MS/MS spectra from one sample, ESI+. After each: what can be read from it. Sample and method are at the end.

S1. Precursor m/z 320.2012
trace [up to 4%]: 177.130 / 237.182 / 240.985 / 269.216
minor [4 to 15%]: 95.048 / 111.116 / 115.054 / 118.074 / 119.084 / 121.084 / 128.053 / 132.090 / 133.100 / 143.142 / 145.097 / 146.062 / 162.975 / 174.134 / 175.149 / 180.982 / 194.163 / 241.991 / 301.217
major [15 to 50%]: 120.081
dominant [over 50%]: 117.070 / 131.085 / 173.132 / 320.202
The ion is C22H26NO+. Estimated probability 0.94. Retention time: 4.2 min.
Peak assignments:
- 320.202: C22H26NO+ precursor
- 175.149: C13H19+
- 173.132: C13H17+
- 143.142: C9H19O+
- 133.100: C10H13+
- 131.085: C10H11+
- 120.081: C8H10N+
- 117.070: C9H9+
- 115.054: C9H7+
- 111.116: C8H15+

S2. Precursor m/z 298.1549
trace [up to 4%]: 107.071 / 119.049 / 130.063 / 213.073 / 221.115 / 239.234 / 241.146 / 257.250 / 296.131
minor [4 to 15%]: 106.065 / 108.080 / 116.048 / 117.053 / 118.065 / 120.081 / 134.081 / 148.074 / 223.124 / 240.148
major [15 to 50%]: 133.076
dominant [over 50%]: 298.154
Ion C17H20N3O2+, likely [M+H]+ of C17H19N3O2; structure open. Estimated probability 0.95. Retention time: 2.7 min.
Peak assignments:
- 298.154: C17H20N3O2+ precursor
- 241.146: C16H19NO+•
- 223.124: C15H15N2+ (loss of C2H5NO2)
- 221.115: C11H15N3O2+•
- 133.076: C8H9N2+
- 120.081: C8H10N+
- 119.049: C8H7O+
- 118.065: C8H8N+
- 108.080: C7H10N+
- 106.065: C7H8N+

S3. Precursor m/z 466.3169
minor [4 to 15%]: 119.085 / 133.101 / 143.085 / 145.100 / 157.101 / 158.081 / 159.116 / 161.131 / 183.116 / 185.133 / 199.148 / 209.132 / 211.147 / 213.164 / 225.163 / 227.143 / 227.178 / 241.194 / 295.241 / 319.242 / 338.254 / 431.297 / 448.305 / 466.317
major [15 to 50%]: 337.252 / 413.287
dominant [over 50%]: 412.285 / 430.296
Putatively glycocholic acid (C26H43NO6, [M+H]+): C1(O)CC2C(C(O)CC3CC(O)CCC32C)C2CCC(C(C)CCC(O)=NCC(=O)O)C12C. (Lipids and lipid-like molecules > Steroids and steroid derivatives). Retention time: 3.0 min.
Peak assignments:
- 466.317: C26H44NO6+ precursor
- 448.305: C26H42NO5+ (loss of H2O)
- 430.296: C26H40NO4+ (loss of 2 H2O)
- 412.285: C26H38NO3+ (loss of 3 H2O)
- 337.252: C24H33O+
- 319.242: C24H31+
- 241.194: C18H25+
- 227.178: C17H23+
- 227.143: C16H19O+
- 225.163: C17H21+
- 213.164: C16H21+
- 211.147: C16H19+
- 209.132: C16H17+
- 199.148: C15H19+
- 185.133: C14H17+
- 183.116: C14H15+
- 159.116: C12H15+
- 158.081: C7H12NO3+
- 157.101: C12H13+

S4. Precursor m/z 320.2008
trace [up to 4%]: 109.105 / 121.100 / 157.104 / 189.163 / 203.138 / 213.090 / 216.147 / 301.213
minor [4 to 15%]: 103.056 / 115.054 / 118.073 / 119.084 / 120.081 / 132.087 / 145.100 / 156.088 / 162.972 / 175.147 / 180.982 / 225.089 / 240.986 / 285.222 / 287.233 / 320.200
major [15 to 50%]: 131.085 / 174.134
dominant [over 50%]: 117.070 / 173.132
The ion is C22H26NO+. Estimated probability 0.94. Retention time: 4.0 min.
Peak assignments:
- 320.200: C22H26NO+ precursor
- 175.147: C13H19+
- 173.132: C13H17+
- 131.085: C10H11+
- 120.081: C8H10N+
- 117.070: C9H9+
- 115.054: C9H7+

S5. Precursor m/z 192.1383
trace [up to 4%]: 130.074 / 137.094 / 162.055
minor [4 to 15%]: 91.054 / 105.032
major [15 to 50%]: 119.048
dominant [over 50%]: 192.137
The ion is C12H18NO+. Estimated probability 1.00. Retention time: 3.2 min.
Peak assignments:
- 192.137: C12H18NO+ precursor
- 119.048: C8H7O+ (loss of C4H11N)
- 91.054: C7H7+

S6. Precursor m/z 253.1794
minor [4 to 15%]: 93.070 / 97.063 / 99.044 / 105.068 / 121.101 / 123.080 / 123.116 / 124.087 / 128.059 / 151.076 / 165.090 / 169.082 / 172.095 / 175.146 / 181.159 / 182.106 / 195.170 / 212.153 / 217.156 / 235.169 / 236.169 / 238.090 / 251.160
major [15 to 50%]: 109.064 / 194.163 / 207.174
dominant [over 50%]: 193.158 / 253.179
The ion is C15H25O3+. Estimated probability 0.99. Retention time: 4.0 min.
Peak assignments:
- 253.179: C15H25O3+ precursor
- 235.169: C15H23O2+ (loss of H2O)
- 207.174: C14H23O+ (loss of CH2O2)
- 193.158: C13H21O+ (loss of C2H4O2)
- 181.159: C12H21O+ (loss of C3H4O2)
- 165.090: C10H13O2+ (loss of C5H12O)
- 151.076: C9H11O2+
- 123.116: C9H15+
- 123.080: C8H11O+
- 121.101: C9H13+
- 109.064: C7H9O+
- 99.044: C5H7O2+
- 93.070: C7H9+

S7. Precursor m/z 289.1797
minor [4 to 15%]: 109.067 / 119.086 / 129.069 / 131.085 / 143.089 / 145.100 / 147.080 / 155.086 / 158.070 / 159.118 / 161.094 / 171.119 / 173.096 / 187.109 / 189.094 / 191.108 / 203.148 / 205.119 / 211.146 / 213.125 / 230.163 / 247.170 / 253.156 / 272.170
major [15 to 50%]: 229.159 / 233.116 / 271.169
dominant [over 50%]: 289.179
The ion is C18H25O3+. Estimated probability 1.00. Retention time: 2.9 min.
Peak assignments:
- 289.179: C18H25O3+ precursor
- 271.169: C18H23O2+ (loss of H2O)
- 247.170: C16H23O2+ (loss of C2H2O)
- 233.116: C14H17O3+ (loss of C4H8)
- 229.159: C16H21O+ (loss of C2H4O2)
- 191.108: C12H15O2+ (loss of C6H10O)
- 173.096: C12H13O+
- 159.118: C12H15+
- 155.086: C12H11+
- 147.080: C10H11O+
- 131.085: C10H11+
- 129.069: C10H9+
- 119.086: C9H11+

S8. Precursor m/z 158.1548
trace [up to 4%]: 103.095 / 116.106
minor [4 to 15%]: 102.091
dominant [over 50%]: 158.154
Ion C9H20NO+, likely [M+H]+ of C9H19NO; structure open. Estimated probability 0.99. Retention time: 3.3 min.
Peak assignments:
- 158.154: C9H20NO+ precursor
- 116.106: C6H14NO+ (loss of C3H6)
- 102.091: C5H12NO+ (loss of C4H8)
Candidates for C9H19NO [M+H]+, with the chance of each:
- N-(2-methylpropyl)pentanamide, CCCCC(=O)NCC(C)C, p=6%
- N,N-dibutylformamide, CCCCN(C=O)CCCC, p=3%
- 3-methyl-N-(2-methylpropyl)butanamide, CC(C)CNC(=O)CC(C)C, p=3%
- not listed, p=88%

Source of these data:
Source: Cyanobacteria
MS platform: maXis
Dataset: Cyanobacteria Plate 32 33 34
